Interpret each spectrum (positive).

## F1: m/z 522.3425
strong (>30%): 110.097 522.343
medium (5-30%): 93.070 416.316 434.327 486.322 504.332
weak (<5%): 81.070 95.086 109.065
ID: Ion formula C29H48NO7+; adduct and structure open. (p = 0.99). Eluted at 408 s.
Fragment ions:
522.343 C29H48NO7+ (precursor)
504.332 C29H46NO6+ loss of H2O
486.322 C29H44NO5+ loss of 2 H2O
434.327 C26H44NO4+ loss of C3H4O3
416.316 C26H42NO3+
110.097 C7H12N+
109.065 C7H9O+
93.070 C7H9+
81.070 C6H9+

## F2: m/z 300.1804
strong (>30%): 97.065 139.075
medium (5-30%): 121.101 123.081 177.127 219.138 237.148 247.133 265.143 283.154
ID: Ion C15H26NO5+, likely [M+NH4]+ of C15H22O5; structure open. (p = 0.99). Eluted at 408 s.
Fragment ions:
283.154 C15H23O5+ loss of NH3
265.143 C15H21O4+ loss of H2O + NH3
247.133 C15H19O3+ loss of 2 H2O + NH3
237.148 C14H21O3+ loss of CH5NO2
219.138 C14H19O2+ loss of CH7NO3
177.127 C12H17O+
139.075 C8H11O2+
97.065 C6H9O+

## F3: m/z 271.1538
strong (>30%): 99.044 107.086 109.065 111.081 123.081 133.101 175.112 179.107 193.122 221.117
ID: Ion C14H23O5+, likely [M+H]+ of C14H22O5; structure open. (p = 0.85). Eluted at 409 s.
Fragment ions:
221.117 C13H17O3+ loss of CH6O2
193.122 C12H17O2+ loss of C2H6O3
179.107 C11H15O2+ loss of C3H8O3
175.112 C12H15O+ loss of C2H8O4
111.081 C7H11O+
109.065 C7H9O+
107.086 C8H11+
99.044 C5H7O2+

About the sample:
Source given for the study: environmental samples
Acquired on: Q Exactive
Material: seawater dissolved organic matter
Extract: solid-phase extraction, PPL cartridge
Setting: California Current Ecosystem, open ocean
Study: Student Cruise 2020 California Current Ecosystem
